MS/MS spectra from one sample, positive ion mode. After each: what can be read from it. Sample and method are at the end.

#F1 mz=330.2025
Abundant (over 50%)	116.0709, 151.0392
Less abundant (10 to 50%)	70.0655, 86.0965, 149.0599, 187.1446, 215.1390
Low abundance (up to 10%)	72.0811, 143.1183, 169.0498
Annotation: Ion C15H28N3O5+, likely [M+H]+ of C15H27N3O5; structure open. Estimated probability 0.99. Retention 1.8 min.
Peak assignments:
70.0655 = C4H8N+
72.0811 = C4H10N+
86.0965 = C5H12N+
116.0709 = C5H10NO2+
143.1183 = C7H15N2O+
149.0599 = C9H9O2+
151.0392 = C8H7O3+
169.0498 = C8H9O4+
187.1446 = C9H19N2O2+
215.1390 = C10H19N2O3+

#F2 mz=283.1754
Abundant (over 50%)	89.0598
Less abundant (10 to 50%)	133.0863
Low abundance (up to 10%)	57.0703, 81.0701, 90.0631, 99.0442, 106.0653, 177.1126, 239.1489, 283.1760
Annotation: Tentative: Hexaethylene glycol (C12H26O7, [M+H]+), OCCOCCOCCOCCOCCOCCO, or a close isomer. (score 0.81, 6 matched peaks). Retention 1.8 min.
Peak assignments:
89.0598 = C4H9O2+
133.0863 = C6H13O3+
177.1126 = C8H17O4+
239.1489 = C10H23O6+
283.1760 = precursor

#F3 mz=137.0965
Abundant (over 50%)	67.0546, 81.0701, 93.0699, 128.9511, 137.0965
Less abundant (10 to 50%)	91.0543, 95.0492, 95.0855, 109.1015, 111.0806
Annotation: Ion formula C9H13O+; adduct and structure open. Estimated probability 1.00. Retention 1.8 min.
Peak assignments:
67.0546 = C5H7+
81.0701 = C6H9+
91.0543 = C7H7+
93.0699 = C7H9+
95.0492 = C6H7O+
95.0855 = C7H11+
109.1015 = C8H13+
111.0806 = C7H11O+
137.0965 = precursor

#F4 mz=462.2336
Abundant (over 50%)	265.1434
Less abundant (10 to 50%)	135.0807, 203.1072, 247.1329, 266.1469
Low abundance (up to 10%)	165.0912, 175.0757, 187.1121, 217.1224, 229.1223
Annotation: Ion C21H36NO10+, likely [M+NH4]+ of C21H32O10; structure open. Likely class: Prenol lipids. Estimated probability 0.99. Retention 1.8 min.
Peak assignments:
135.0807 = C9H11O+
165.0912 = C10H13O2+
175.0757 = C11H11O2+
187.1121 = C13H15O+
203.1072 = C13H15O2+
217.1224 = C14H17O2+
229.1223 = C15H17O2+
247.1329 = C15H19O3+
265.1434 = C15H21O4+
Chance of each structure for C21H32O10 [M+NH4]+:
dihydrophaseic acid 4-O-glucoside, CC(C=CC1(O)C2(C)COC1(C)CC(OC1OC(CO)C(O)C(O)C1O)C2)=CC(=O)O, p=0.28
CC1C2(OC3OC(CO)C(O)C(O)C3O)CC34CC(=O)OC3(CC(O)C4C)C1(C)CO2, p=0.05
not listed, p=0.67

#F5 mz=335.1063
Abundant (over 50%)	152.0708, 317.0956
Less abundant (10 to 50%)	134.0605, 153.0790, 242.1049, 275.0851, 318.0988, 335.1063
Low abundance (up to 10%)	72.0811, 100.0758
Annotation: Ion C16H19N2O4S+, likely [M+H]+ of C16H18N2O4S; structure open. Estimated probability 0.72. Retention 1.8 min.
Peak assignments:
72.0811 = C4H10N+
100.0758 = C5H10NO+
134.0605 = C8H8NO+
152.0708 = C8H10NO2+
153.0790 = C8H11NO2+•
242.1049 = C14H14N2O2+•
275.0851 = C14H15N2O2S+
317.0956 = C16H17N2O3S+
335.1063 = precursor

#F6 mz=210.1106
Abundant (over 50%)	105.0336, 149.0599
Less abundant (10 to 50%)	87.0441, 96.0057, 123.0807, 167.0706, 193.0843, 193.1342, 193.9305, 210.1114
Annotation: Ion formula C11H16NO3+; adduct and structure open. Estimated probability 0.91. Retention 1.8 min.
Peak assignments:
87.0441 = C4H7O2+
105.0336 = C7H5O+
123.0807 = C8H11O+
149.0599 = C9H9O2+
167.0706 = C9H11O3+
210.1114 = precursor

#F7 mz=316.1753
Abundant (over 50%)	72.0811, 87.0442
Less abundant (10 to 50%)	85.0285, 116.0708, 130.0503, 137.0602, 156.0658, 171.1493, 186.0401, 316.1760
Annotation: [M+H]+ of CAR 8:2;O2, C15H25NO6 (rule-based lipid annotation). Retention 1.9 min.
Peak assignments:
72.0811 = C4H10N+
85.0285 = C4H5O2+
87.0442 = C4H7O2+
116.0708 = C5H10NO2+
130.0503 = C5H8NO3+
137.0602 = C8H9O2+
156.0658 = C7H10NO3+
186.0401 = C7H8NO5+
316.1760 = precursor

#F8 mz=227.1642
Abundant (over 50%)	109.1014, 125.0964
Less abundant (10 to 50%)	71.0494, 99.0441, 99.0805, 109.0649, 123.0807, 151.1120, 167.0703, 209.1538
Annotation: Formula only (level 4): ion C13H23O3+; adduct uncertain. Retention 1.9 min.
Peak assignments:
71.0494 = C4H7O+
99.0441 = C5H7O2+
99.0805 = C6H11O+
109.0649 = C7H9O+
109.1014 = C8H13+
123.0807 = C8H11O+
125.0964 = C8H13O+
151.1120 = C10H15O+
209.1538 = C13H21O2+

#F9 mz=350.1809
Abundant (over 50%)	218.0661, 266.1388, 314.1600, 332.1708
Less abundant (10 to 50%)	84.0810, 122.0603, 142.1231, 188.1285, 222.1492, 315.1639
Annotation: Ion C15H28NO8+, likely [M+H]+ of C15H27NO8; structure open. Estimated probability 0.99. Retention 1.9 min.
Peak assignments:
84.0810 = C5H10N+
122.0603 = C7H8NO+
142.1231 = C8H16NO+
188.1285 = C9H18NO3+
218.0661 = C8H12NO6+
222.1492 = C13H20NO2+
266.1388 = C14H20NO4+
314.1600 = C15H24NO6+
332.1708 = C15H26NO7+

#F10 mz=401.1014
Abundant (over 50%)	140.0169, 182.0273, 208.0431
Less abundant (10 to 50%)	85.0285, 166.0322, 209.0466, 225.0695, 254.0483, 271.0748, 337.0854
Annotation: Ion C16H21N2O8S+, likely [M+H]+ of C16H20N2O8S; structure open. Estimated probability 0.96. Retention 1.9 min.
Peak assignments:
85.0285 = C4H5O2+
140.0169 = C6H6NOS+
166.0322 = C8H8NOS+
182.0273 = C8H8NO2S+
208.0431 = C10H10NO2S+
225.0695 = C10H13N2O2S+
254.0483 = C11H12NO4S+
271.0748 = C11H15N2O4S+
337.0854 = C15H17N2O5S+

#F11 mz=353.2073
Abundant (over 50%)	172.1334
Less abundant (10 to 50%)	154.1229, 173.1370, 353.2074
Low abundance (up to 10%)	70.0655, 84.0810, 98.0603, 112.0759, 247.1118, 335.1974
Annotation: Ion C18H29N2O5+, likely [M+H]+ of C18H28N2O5; structure open. Estimated probability 0.82. Retention 1.9 min.
Peak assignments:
70.0655 = C4H8N+
84.0810 = C5H10N+
98.0603 = C5H8NO+
112.0759 = C6H10NO+
154.1229 = C9H16NO+
172.1334 = C9H18NO2+
335.1974 = C18H27N2O4+
353.2074 = precursor

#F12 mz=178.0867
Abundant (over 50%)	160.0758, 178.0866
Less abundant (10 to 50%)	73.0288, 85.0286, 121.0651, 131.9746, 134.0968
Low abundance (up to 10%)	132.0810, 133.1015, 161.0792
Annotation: Tentative composition C10H12NO2+. Estimated probability 0.81. Retention 1.9 min.
Peak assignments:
73.0288 = C3H5O2+
85.0286 = C4H5O2+
121.0651 = C8H9O+
132.0810 = C9H10N+
134.0968 = C9H12N+
160.0758 = C10H10NO+
178.0866 = precursor

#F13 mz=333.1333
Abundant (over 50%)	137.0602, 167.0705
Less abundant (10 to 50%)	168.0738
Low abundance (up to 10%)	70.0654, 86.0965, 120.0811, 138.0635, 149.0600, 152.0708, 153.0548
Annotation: Ion formula C18H21O6+; adduct and structure open. Estimated probability 1.00. Retention 1.9 min.
Peak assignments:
137.0602 = C8H9O2+
149.0600 = C9H9O2+
153.0548 = C8H9O3+
167.0705 = C9H11O3+

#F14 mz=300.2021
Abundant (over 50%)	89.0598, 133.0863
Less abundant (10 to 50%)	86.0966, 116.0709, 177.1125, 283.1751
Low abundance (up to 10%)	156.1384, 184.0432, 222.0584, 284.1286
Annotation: Ion formula C12H30NO7+; adduct and structure open. Estimated probability 1.00. Retention 2.0 min.
Peak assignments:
89.0598 = C4H9O2+
133.0863 = C6H13O3+
156.1384 = C9H18NO+
283.1751 = C12H27O7+

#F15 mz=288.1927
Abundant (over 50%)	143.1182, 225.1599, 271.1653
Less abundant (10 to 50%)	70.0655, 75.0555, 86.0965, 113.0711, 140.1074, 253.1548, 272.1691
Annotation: Ion C13H26N3O4+, likely [M+H]+ of C13H25N3O4; structure open. Estimated probability 0.72. Retention 2.0 min.
Peak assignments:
70.0655 = C4H8N+
75.0555 = C2H7N2O+
86.0965 = C5H12N+
113.0711 = C5H9N2O+
140.1074 = C8H14NO+
143.1182 = C7H15N2O+
225.1599 = C12H21N2O2+
253.1548 = C13H21N2O3+
271.1653 = C13H23N2O4+

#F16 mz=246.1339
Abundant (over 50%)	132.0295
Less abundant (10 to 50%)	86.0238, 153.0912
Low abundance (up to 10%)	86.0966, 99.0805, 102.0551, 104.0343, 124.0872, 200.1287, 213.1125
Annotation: Ion C11H20NO5+, likely [M+H]+ of C11H19NO5; structure open. Estimated probability 0.97. Retention 2.0 min.
Peak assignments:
86.0238 = C3H4NO2+
86.0966 = C5H12N+
99.0805 = C6H11O+
102.0551 = C4H8NO2+
104.0343 = C3H6NO3+
132.0295 = C4H6NO4+
153.0912 = C9H13O2+
200.1287 = C10H18NO3+
Chance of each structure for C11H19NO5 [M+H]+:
CCCCCC(=O)CC(NCC(=O)O)C(=O)O (in silico), p=0.21
not listed, p=0.79

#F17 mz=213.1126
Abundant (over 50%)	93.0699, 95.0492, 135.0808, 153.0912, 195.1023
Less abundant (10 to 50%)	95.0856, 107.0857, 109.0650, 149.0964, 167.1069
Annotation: The ion is best explained as C11H17O4+. Retention 2.0 min.
Peak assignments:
93.0699 = C7H9+
95.0492 = C6H7O+
95.0856 = C7H11+
107.0857 = C8H11+
109.0650 = C7H9O+
135.0808 = C9H11O+
149.0964 = C10H13O+
153.0912 = C9H13O2+
167.1069 = C10H15O2+
195.1023 = C11H15O3+

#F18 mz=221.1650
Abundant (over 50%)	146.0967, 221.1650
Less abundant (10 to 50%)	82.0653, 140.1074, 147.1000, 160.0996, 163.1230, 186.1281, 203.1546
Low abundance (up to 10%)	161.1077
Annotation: Ion C13H21N2O+, likely [M+H]+ of C13H20N2O; structure open. Estimated probability 0.85. Retention 2.0 min.
Peak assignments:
82.0653 = C5H8N+
140.1074 = C8H14NO+
146.0967 = C10H12N+
160.0996 = C10H12N2+•
161.1077 = C10H13N2+
163.1230 = C10H15N2+
186.1281 = C13H16N+
203.1546 = C13H19N2+
221.1650 = precursor

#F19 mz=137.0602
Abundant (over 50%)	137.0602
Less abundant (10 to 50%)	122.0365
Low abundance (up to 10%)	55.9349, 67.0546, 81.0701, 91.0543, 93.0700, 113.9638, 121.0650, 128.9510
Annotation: Ion formula C8H9O2+; adduct and structure open. Estimated probability 0.99. Retention 2.0 min.
Peak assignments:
67.0546 = C5H7+
81.0701 = C6H9+
91.0543 = C7H7+
93.0700 = C7H9+
122.0365 = C7H6O2+•
137.0602 = precursor

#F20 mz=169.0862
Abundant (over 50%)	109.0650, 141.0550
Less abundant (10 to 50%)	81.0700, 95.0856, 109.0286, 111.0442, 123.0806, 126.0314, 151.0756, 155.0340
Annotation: Ion formula C9H13O3+; adduct and structure open. Estimated probability 1.00. Retention 2.0 min.
Peak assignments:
81.0700 = C6H9+
95.0856 = C7H11+
109.0286 = C6H5O2+
109.0650 = C7H9O+
111.0442 = C6H7O2+
123.0806 = C8H11O+
126.0314 = C6H6O3+•
141.0550 = C7H9O3+
151.0756 = C9H11O2+

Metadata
Species: Homo sapiens
Acquired on: Q Exactive
Study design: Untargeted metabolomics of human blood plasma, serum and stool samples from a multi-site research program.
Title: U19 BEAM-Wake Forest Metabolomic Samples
Tags: Serum, Plasma, Fecal
